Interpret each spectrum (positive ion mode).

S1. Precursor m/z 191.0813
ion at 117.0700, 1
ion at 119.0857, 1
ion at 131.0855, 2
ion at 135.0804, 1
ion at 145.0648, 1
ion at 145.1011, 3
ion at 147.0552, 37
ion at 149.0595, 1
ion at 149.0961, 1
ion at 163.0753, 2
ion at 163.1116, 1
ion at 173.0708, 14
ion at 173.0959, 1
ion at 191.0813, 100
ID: Ion C10H11N2O2+, likely [M+H]+ of C10H10N2O2; structure open. Confidence 0.90. Retention time: 178 s.
Peak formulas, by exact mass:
147.0552 C8H7N2O+ (loss of C2H4O)
173.0708 C10H9N2O+ (loss of H2O)
191.0813 C10H11N2O2+ (precursor)
Chance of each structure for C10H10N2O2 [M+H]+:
3-(2-Hydroxyethyl)quinazolin-4(3H)-one, O=c1c2ccccc2ncn1CCO (0.11)
2-[(1S)-1-hydroxyethyl]-1H-quinazolin-4-one, CC(O)c1nc(O)c2ccccc2n1 (0.05)
not listed (0.84)

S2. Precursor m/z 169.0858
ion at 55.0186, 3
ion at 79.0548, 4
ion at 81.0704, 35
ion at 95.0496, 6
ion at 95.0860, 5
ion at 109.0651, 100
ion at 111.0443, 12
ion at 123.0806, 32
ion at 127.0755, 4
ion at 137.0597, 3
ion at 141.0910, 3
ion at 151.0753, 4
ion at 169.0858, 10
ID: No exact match. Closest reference: Vanylglycol, COc1cc(C(O)CO)ccc1O ([M+H-H2O]+ 167.0703), shifted by +2.0157 (+H2). (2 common, 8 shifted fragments) Ion formula C9H13O3+. Likely change: two more hydrogens (a reduced form). The link is tentative. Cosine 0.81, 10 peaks. Retention time: 212 s.
Peak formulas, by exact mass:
79.0548 C6H7+ (loss of C3H6O3)
81.0704 C6H9+ (loss of C3H4O3)
95.0496 C6H7O+ (loss of C3H6O2)
109.0651 C7H9O+ (loss of C2H4O2)
111.0443 C6H7O2+ (loss of C3H6O)
123.0806 C8H11O+ (loss of CH2O2)
127.0755 C7H11O2+ (loss of C2H2O)
137.0597 C8H9O2+ (loss of CH4O)
151.0753 C9H11O2+ (loss of H2O)
169.0858 C9H13O3+ (precursor)

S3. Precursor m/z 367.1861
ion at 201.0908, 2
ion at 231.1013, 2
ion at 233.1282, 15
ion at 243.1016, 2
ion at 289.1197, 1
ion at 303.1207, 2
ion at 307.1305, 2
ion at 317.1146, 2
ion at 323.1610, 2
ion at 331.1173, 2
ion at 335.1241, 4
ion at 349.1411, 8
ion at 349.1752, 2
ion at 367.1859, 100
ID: The ion is C18H27N2O6+. This ion alone may not settle the call. Confidence 0.95. Retention time: 177 s.
Peak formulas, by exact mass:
201.0908 C13H13O2+
231.1013 C14H15O3+
233.1282 C13H17N2O2+
243.1016 C15H15O3+
289.1197 C15H17N2O4+ (loss of C3H10O2)
307.1305 C15H19N2O5+ (loss of C3H8O)
323.1610 C16H23N2O5+ (loss of C2H4O)
367.1859 C18H27N2O6+ (precursor)

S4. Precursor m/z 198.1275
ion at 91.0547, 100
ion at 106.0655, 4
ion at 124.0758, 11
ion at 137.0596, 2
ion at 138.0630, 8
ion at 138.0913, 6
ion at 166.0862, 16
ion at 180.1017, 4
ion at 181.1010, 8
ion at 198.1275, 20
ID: The ion is C14H16N+. Class: Benzene and substituted derivatives. Confidence 1.00. Retention time: 220 s.
Peak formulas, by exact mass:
91.0547 C7H7+
106.0655 C7H8N+ (loss of C7H8)
181.1010 C14H13+ (loss of NH3)
198.1275 C14H16N+ (precursor)

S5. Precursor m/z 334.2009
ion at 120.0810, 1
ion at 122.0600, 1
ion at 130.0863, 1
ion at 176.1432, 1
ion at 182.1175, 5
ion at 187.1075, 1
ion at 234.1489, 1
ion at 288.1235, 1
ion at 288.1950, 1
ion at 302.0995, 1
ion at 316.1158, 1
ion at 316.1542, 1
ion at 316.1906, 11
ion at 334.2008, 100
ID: Ion C19H28NO4+, likely [M+H]+ of C19H27NO4; structure open. Confidence 0.95. Retention time: 185 s.
Peak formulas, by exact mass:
120.0810 C8H10N+
122.0600 C7H8NO+
130.0863 C6H12NO2+
176.1432 C12H18N+
182.1175 C10H16NO2+
234.1489 C14H20NO2+
316.1906 C19H26NO3+ (loss of H2O)
334.2008 C19H28NO4+ (precursor)
Chance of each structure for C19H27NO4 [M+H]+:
Drotebanol, COc1ccc2c(c1OC)C13CCN(C)C(C2)C1(O)CCC(O)C3 (0.32)
C=C1CC(O)C2C(OC(=O)C2N2CCCCC2)C2C(C)C(=O)CC12 (0.06)
not listed (0.62)

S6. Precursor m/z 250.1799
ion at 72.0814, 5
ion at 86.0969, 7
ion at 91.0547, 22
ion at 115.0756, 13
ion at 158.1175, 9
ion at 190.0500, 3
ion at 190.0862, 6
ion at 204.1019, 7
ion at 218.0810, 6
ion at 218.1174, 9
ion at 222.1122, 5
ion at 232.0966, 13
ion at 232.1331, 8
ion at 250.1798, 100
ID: The ion is C15H24NO2+. Confidence 0.96. Retention time: 191 s.
Peak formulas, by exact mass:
72.0814 C4H10N+
86.0969 C5H12N+
91.0547 C7H7+
115.0756 C6H11O2+
158.1175 C8H16NO2+ (loss of C7H8)
250.1798 C15H24NO2+ (precursor)
Chance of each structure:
6-(3-phenylpropylamino)hexanoic acid, O=C(O)CCCCCNCCCc1ccccc1 as [M+H]+ (0.14)
3-benzyl-7-ethoxy-3-methyl-1,3-oxazepan-3-ium, CCOC1CCC[N+](C)(Cc2ccccc2)CO1 as [M]+ (0.03)
CCCC(C(=O)OCCNCC)c1ccccc1 as [M+H]+ (in silico) (0.03)
not listed (0.80)

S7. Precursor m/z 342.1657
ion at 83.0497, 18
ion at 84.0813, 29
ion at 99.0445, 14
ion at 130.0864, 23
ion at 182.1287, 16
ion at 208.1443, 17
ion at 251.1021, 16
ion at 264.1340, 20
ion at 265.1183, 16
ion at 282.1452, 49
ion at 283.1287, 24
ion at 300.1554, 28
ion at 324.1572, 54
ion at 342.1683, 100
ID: Ion C15H24N3O6+, likely [M+H]+ of C15H23N3O6; structure open. Class: Carboxylic acids and derivatives. Confidence 0.91. Retention time: 206 s.
Peak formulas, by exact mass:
83.0497 C5H7O+
84.0813 C5H10N+
99.0445 C5H7O2+
130.0864 C6H12NO2+
182.1287 C9H16N3O+
208.1443 C11H18N3O+
264.1340 C13H18N3O3+ (loss of C2H6O3)
265.1183 C13H17N2O4+ (loss of C2H7NO2)
282.1452 C13H20N3O4+ (loss of C2H4O2)
283.1287 C13H19N2O5+ (loss of C2H5NO)
300.1554 C13H22N3O5+ (loss of C2H2O)
324.1572 C15H22N3O5+ (loss of H2O)
342.1683 C15H24N3O6+ (precursor)

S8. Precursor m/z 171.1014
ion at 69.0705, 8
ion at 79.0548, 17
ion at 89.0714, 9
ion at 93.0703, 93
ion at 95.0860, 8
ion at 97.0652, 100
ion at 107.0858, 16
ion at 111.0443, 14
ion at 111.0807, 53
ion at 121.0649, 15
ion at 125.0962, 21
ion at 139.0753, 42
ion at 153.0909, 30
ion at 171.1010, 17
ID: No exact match. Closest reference: Methyl jasmonate, CCC=CCC1C(=O)CCC1CC(=O)OC ([M+H]+ 225.1485), shifted by -54.0470 (-C4H6). (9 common, 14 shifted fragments) So [M+H]+ of C9H14O3. The formula is firmer than the structure. Retention time: 179 s.
Peak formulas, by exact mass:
69.0705 C5H9+
79.0548 C6H7+ (loss of C3H8O3)
93.0703 C7H9+ (loss of C2H6O3)
95.0860 C7H11+ (loss of C2H4O3)
97.0652 C6H9O+ (loss of C3H6O2)
107.0858 C8H11+ (loss of CH2O2 + H2O)
111.0443 C6H7O2+ (loss of C3H8O)
111.0807 C7H11O+ (loss of C2H4O2)
121.0649 C8H9O+ (loss of CH6O2)
139.0753 C8H11O2+ (loss of CH4O)
153.0909 C9H13O2+ (loss of H2O)
171.1010 C9H15O3+ (precursor)

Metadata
Source given for the study: environmental samples
Method: laboratory 9
Material: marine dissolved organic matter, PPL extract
Extract: PPL solid-phase extraction
Dataset: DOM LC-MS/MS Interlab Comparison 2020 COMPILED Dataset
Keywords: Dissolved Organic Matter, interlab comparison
